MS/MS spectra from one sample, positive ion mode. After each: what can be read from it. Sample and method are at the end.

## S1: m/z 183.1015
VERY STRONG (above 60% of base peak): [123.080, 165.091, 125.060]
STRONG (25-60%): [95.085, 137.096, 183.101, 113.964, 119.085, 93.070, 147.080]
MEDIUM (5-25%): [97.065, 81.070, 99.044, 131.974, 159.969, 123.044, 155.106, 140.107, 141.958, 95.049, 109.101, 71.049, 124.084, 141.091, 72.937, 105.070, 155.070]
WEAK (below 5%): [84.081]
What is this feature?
Ion formula C10H15O3+; adduct and structure open. (p = 1.00). Elutes at 2.1 min.
Fragment ions: 183.101 C10H15O3+ precursor; 165.091 C10H13O2+ (H2O lost); 155.106 C9H15O2+ (CO lost); 155.070 C8H11O3+ (C2H4 lost); 147.080 C10H11O+ (2 H2O lost); 141.091 C8H13O2+ (C2H2O lost); 137.096 C9H13O+ (CH2O2 lost); 125.060 C7H9O2+ (C3H6O lost); 123.080 C8H11O+ (C2H4O2 lost); 123.044 C7H7O2+ (C3H8O lost); 119.085 C9H11+ (CH2O2 + H2O lost); 109.101 C8H13+ (C2H2O3 lost); 105.070 C8H9+ (C2H6O3 lost); 99.044 C5H7O2+ (C5H8O lost); 97.065 C6H9O+ (C4H6O2 lost); 95.085 C7H11+ (C3H4O3 lost); 95.049 C6H7O+ (C4H8O2 lost); 93.070 C7H9+ (C3H6O3 lost); 81.070 C6H9+ (C4H6O3 lost); 71.049 C4H7O+ (C6H8O2 lost)

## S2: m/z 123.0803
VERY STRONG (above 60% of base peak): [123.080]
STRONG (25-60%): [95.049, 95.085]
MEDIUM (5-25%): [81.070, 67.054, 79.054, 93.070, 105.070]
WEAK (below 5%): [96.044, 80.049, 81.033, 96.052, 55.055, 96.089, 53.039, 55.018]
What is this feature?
Ion formula C8H11O+; adduct and structure open. (p = 1.00). Elutes at 2.2 min.
Fragment ions: 123.080 C8H11O+ precursor; 105.070 C8H9+ (H2O lost); 95.085 C7H11+ (CO lost); 95.049 C6H7O+ (C2H4 lost); 93.070 C7H9+ (CH2O lost); 81.070 C6H9+ (C2H2O lost); 81.033 C5H5O+ (C3H6 lost); 79.054 C6H7+ (C2H4O lost); 67.054 C5H7+ (C3H4O lost); 55.055 C4H7+ (C4H4O lost)

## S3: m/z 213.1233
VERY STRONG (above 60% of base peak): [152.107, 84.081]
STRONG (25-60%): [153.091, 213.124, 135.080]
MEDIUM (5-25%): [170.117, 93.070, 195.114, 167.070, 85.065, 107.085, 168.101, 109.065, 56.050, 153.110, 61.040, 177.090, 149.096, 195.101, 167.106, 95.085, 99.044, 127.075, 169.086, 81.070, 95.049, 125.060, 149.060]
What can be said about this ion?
Ion formula C10H17N2O3+; adduct and structure open. (p = 1.00). Elutes at 2.2 min.
Fragment ions: 213.124 C10H17N2O3+ precursor; 195.114 C10H15N2O2+ (H2O lost); 170.117 C9H16NO2+ (HNCO lost); 169.086 C9H13O3+ (CH4N2 lost); 168.101 C9H14NO2+ (CH3NO lost); 167.070 C9H11O3+ (CH6N2 lost); 153.091 C9H13O2+ (CH4N2O lost); 152.107 C9H14NO+ (CH3NO2 lost); 149.060 C9H9O2+ (CH8N2O lost); 135.080 C9H11O+ (CH6N2O2 lost); 127.075 C7H11O2+ (C3H6N2O lost); 125.060 C7H9O2+ (C3H8N2O lost); 109.065 C7H9O+ (C3H8N2O2 lost); 107.085 C8H11+ (C2H6N2O3 lost); 99.044 C5H7O2+ (C5H10N2O lost); 95.085 C7H11+ (C3H6N2O3 lost); 95.049 C6H7O+ (C4H10N2O2 lost); 93.070 C7H9+ (C3H8N2O3 lost); 85.065 C5H9O+ (C5H8N2O2 lost); 84.081 C5H10N+ (C5H7NO3 lost); 81.070 C6H9+ (C4H8N2O3 lost); 56.050 C3H6N+ (C7H11NO3 lost)

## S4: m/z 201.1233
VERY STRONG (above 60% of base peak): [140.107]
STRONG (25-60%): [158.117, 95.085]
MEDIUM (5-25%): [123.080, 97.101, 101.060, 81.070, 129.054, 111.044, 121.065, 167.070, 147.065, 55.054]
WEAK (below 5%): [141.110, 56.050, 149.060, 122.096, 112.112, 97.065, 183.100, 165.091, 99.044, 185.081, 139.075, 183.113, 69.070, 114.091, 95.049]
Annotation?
Ion formula C9H17N2O3+; adduct and structure open. (p = 1.00). Elutes at 2.1 min.
Fragment ions: 158.117 C8H16NO2+ (HNCO lost); 140.107 C8H14NO+ (CH3NO2 lost); 129.054 C6H9O3+ (C3H8N2 lost); 123.080 C8H11O+ (CH6N2O2 lost); 122.096 C8H12N+ (CH5NO3 lost); 121.065 C8H9O+ (CH8N2O2 lost); 111.044 C6H7O2+ (C3H10N2O lost); 101.060 C5H9O2+ (C4H8N2O lost); 97.101 C7H13+ (C2H4N2O3 lost); 95.085 C7H11+ (C2H6N2O3 lost); 81.070 C6H9+ (C3H8N2O3 lost); 56.050 C3H6N+ (C6H11NO3 lost); 55.054 C4H7+ (C5H10N2O3 lost)

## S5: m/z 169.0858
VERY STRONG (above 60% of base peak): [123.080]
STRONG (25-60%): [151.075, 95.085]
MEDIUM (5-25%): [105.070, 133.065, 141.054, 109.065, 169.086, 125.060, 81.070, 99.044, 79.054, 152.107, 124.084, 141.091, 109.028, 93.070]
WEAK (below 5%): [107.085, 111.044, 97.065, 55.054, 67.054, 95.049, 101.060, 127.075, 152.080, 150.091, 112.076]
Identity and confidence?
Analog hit: Terrein | CCCC1CC(=O)C(=O)C1=O | [M+H]+ | delta +14.0157 | +CH2. (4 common, 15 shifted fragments) So [M+H]+ of C9H12O3. The scaffold is a hypothesis. Elutes at 2.2 min.
Fragment ions: 169.086 C9H13O3+ precursor; 151.075 C9H11O2+ (H2O lost); 141.091 C8H13O2+ (CO lost); 133.065 C9H9O+ (2 H2O lost); 127.075 C7H11O2+ (C2H2O lost); 125.060 C7H9O2+ (C2H4O lost); 123.080 C8H11O+ (CH2O2 lost); 111.044 C6H7O2+ (C3H6O lost); 109.065 C7H9O+ (C2H4O2 lost); 109.028 C6H5O2+ (C3H8O lost); 107.085 C8H11+ (CH2O3 lost); 105.070 C8H9+ (CH2O2 + H2O lost); 99.044 C5H7O2+ (C4H6O lost); 97.065 C6H9O+ (C3H4O2 lost); 95.085 C7H11+ (C2H2O3 lost); 95.049 C6H7O+ (C3H6O2 lost); 93.070 C7H9+ (C2H4O3 lost); 81.070 C6H9+ (C3H4O3 lost); 79.054 C6H7+ (C3H6O3 lost); 67.054 C5H7+ (C4H6O3 lost); 55.054 C4H7+ (C5H6O3 lost)

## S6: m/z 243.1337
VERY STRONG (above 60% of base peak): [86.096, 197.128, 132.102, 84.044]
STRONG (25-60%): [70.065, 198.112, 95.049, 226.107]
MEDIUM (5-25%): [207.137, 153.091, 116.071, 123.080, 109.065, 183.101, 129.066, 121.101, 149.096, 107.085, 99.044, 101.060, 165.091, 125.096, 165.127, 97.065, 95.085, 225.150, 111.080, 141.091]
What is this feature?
Ion formula C11H19N2O4+; adduct and structure open. Likely class: Carboxylic acids and derivatives. (p = 1.00). Elutes at 2.2 min.
Fragment ions: 226.107 C11H16NO4+ (NH3 lost); 198.112 C10H16NO3+ (CH3NO lost); 197.128 C10H17N2O2+ (CH2O2 lost); 183.101 C10H15O3+ (CH4N2O lost); 165.091 C10H13O2+ (CH6N2O2 lost); 153.091 C9H13O2+ (C2H6N2O2 lost); 149.096 C10H13O+ (CH6N2O3 lost); 141.091 C8H13O2+ (C3H6N2O2 lost); 132.102 C6H14NO2+ (C5H5NO2 lost); 129.066 C5H9N2O2+ (C6H10O2 lost); 125.096 C8H13O+ (C3H6N2O3 lost); 123.080 C8H11O+ (C3H8N2O3 lost); 121.101 C9H13+ (C2H6N2O4 lost); 116.071 C5H10NO2+ (C6H9NO2 lost); 111.080 C7H11O+ (C4H8N2O3 lost); 109.065 C7H9O+ (C4H10N2O3 lost); 107.085 C8H11+ (C3H8N2O4 lost); 101.060 C5H9O2+ (C6H10N2O2 lost); 99.044 C5H7O2+ (C6H12N2O2 lost); 97.065 C6H9O+ (C5H10N2O3 lost); 95.085 C7H11+ (C4H8N2O4 lost); 95.049 C6H7O+ (C5H12N2O3 lost); 86.096 C5H12N+ (C6H7NO4 lost); 84.044 C4H6NO+ (C7H13NO3 lost); 70.065 C4H8N+ (C7H11NO4 lost)

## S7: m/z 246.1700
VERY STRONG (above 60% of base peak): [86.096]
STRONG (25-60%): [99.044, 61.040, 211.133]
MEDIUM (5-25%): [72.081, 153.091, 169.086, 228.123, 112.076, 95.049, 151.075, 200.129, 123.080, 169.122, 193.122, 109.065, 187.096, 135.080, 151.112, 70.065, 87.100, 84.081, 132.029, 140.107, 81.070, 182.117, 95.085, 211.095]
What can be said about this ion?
Ion formula C12H24NO4+; adduct and structure open. (p = 0.97). Elutes at 2.2 min.
Fragment ions: 211.133 C12H19O3+ (H2O + NH3 lost); 200.129 C10H18NO3+ (C2H6O lost); 193.122 C12H17O2+ (2 H2O + NH3 lost); 187.096 C9H15O4+ (C3H9N lost); 182.117 C10H16NO2+ (C2H8O2 lost); 169.122 C10H17O2+ (C2H7NO2 lost); 169.086 C9H13O3+ (C3H11NO lost); 153.091 C9H13O2+ (C3H11NO2 lost); 151.112 C10H15O+ (C2H9NO3 lost); 151.075 C9H11O2+ (C3H13NO2 lost); 135.080 C9H11O+ (C3H13NO3 lost); 123.080 C8H11O+ (C4H13NO3 lost); 109.065 C7H9O+ (C5H15NO3 lost); 99.044 C5H7O2+ (C7H17NO2 lost); 95.085 C7H11+ (C5H13NO4 lost); 95.049 C6H7O+ (C6H17NO3 lost); 81.070 C6H9+ (C6H15NO4 lost)

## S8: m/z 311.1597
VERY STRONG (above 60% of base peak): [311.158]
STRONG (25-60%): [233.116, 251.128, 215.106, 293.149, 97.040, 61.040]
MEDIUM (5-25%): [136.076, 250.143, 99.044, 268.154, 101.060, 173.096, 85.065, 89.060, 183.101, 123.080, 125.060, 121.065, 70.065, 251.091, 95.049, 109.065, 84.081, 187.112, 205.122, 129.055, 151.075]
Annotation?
Tentative composition C15H23N2O5+. (p = 0.63). Elutes at 2.3 min.
Fragment ions: 311.158 C15H23N2O5+ precursor; 293.149 C15H21N2O4+ (H2O lost); 268.154 C14H22NO4+ (HNCO lost); 251.128 C14H19O4+ (CH4N2O lost); 251.091 C13H15O5+ (C2H8N2 lost); 250.143 C14H20NO3+ (CH3NO2 lost); 233.116 C14H17O3+ (CH6N2O2 lost); 215.106 C14H15O2+ (CH8N2O3 lost); 205.122 C13H17O2+ (C2H6N2O3 lost); 187.112 C13H15O+ (C2H8N2O4 lost); 183.101 C10H15O3+ (C5H8N2O2 lost); 173.096 C12H13O+ (C3H10N2O4 lost); 151.075 C9H11O2+ (C6H12N2O3 lost); 136.076 C8H10NO+ (C7H13NO4 lost); 129.055 C6H9O3+ (C9H14N2O2 lost); 125.060 C7H9O2+ (C8H14N2O3 lost); 123.080 C8H11O+ (C7H12N2O4 lost); 121.065 C8H9O+ (C7H14N2O4 lost); 109.065 C7H9O+; 101.060 C5H9O2+; 99.044 C5H7O2+; 97.040 C4H5N2O+; 95.049 C6H7O+; 89.060 C4H9O2+; 85.065 C5H9O+; 84.081 C5H10N+; 70.065 C4H8N+

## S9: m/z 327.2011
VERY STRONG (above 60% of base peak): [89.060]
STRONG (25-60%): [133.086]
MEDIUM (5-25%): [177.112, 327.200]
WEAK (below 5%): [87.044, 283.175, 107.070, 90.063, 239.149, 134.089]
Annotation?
Ion formula C14H31O8+; adduct and structure open. (p = 1.00). Elutes at 2.2 min.
Fragment ions: 327.200 C14H31O8+ precursor; 177.112 C8H17O4+ (C6H14O4 lost); 133.086 C6H13O3+ (C8H18O5 lost); 89.060 C4H9O2+

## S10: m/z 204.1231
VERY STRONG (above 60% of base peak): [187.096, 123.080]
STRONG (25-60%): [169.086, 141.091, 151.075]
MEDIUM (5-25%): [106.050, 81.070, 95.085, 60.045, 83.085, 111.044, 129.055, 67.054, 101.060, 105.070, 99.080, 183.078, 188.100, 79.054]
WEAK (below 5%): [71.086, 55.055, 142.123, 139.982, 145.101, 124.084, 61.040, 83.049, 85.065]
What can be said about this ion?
Ion formula C9H18NO4+; adduct and structure open. (p = 1.00). Elutes at 2.3 min.
Fragment ions: 187.096 C9H15O4+ (NH3 lost); 169.086 C9H13O3+ (H2O + NH3 lost); 151.075 C9H11O2+ (2 H2O + NH3 lost); 141.091 C8H13O2+ (CH5NO2 lost); 129.055 C6H9O3+ (C3H9NO lost); 123.080 C8H11O+ (CH7NO3 lost); 111.044 C6H7O2+ (C3H11NO2 lost); 105.070 C8H9+ (CH9NO4 lost); 101.060 C5H9O2+ (C4H9NO2 lost); 99.080 C6H11O+ (C3H7NO3 lost); 95.085 C7H11+ (C2H7NO4 lost); 83.085 C6H11+ (C3H7NO4 lost); 81.070 C6H9+ (C3H9NO4 lost); 79.054 C6H7+ (C3H11NO4 lost); 71.086 C5H11+ (C4H7NO4 lost); 67.054 C5H7+ (C4H11NO4 lost); 55.055 C4H7+ (C5H11NO4 lost)

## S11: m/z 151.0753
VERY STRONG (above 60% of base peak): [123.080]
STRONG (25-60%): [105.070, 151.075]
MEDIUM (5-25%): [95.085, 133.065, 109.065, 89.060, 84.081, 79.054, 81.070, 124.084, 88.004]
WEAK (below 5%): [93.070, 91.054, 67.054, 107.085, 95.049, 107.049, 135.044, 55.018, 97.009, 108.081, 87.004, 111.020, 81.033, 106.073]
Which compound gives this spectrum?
Ion formula C9H11O2+; adduct and structure open. (p = 1.00). Elutes at 2.1 min.
Fragment ions: 151.075 C9H11O2+ precursor; 133.065 C9H9O+ (H2O lost); 123.080 C8H11O+ (CO lost); 109.065 C7H9O+ (C2H2O lost); 107.085 C8H11+ (CO2 lost); 105.070 C8H9+ (CH2O2 lost); 95.085 C7H11+ (C2O2 lost); 93.070 C7H9+ (C2H2O2 lost); 91.054 C7H7+ (C2H4O2 lost); 81.070 C6H9+ (C3H2O2 lost); 79.054 C6H7+ (C3H4O2 lost); 67.054 C5H7+ (C4H4O2 lost)

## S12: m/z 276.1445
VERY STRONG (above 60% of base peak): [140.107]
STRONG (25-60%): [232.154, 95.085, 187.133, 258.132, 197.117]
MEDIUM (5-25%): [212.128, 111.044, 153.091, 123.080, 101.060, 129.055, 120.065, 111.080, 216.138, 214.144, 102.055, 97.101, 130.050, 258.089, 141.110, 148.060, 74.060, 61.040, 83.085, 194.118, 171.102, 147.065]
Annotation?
Ion formula C12H22NO6+; adduct and structure open. (p = 0.99). Elutes at 2.2 min.
Fragment ions: 258.132 C12H20NO5+ (H2O lost); 232.154 C11H22NO4+ (CO2 lost); 214.144 C11H20NO3+ (CH2O3 lost); 212.128 C11H18NO3+ (CH2O2 + H2O lost); 197.117 C11H17O3+ (CH5NO3 lost); 194.118 C11H16NO2+ (CH6O4 lost); 187.133 C10H19O3+ (C2H3NO3 lost); 171.102 C9H15O3+ (C3H7NO3 lost); 153.091 C9H13O2+ (C3H9NO4 lost); 148.060 C5H10NO4+ (C7H12O2 lost); 147.065 C6H11O4+ (C6H11NO2 lost); 140.107 C8H14NO+ (C4H8O5 lost); 130.050 C5H8NO3+ (C7H14O3 lost); 129.055 C6H9O3+ (C6H13NO3 lost); 123.080 C8H11O+ (C4H11NO5 lost); 120.065 C4H10NO3+ (C8H12O3 lost); 111.080 C7H11O+ (C5H11NO5 lost); 111.044 C6H7O2+ (C6H15NO4 lost); 102.055 C4H8NO2+ (C8H14O4 lost); 101.060 C5H9O2+ (C7H13NO4 lost); 97.101 C7H13+ (C5H9NO6 lost); 95.085 C7H11+ (C5H11NO6 lost); 83.085 C6H11+ (C6H11NO6 lost); 74.060 C3H8NO+

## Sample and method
Source given for the study: built environment
Instrument: Q Exactive
Study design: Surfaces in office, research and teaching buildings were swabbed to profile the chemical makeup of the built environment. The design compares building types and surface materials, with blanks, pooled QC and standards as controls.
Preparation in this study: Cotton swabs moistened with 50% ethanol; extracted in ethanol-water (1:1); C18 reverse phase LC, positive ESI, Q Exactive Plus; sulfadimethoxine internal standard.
Setting: research building
Surface location: door_handle_lab
Method: C18 positive ESI Q Exactive Plus
Extract: 50% ethanol
Material: metal surface swab
Project: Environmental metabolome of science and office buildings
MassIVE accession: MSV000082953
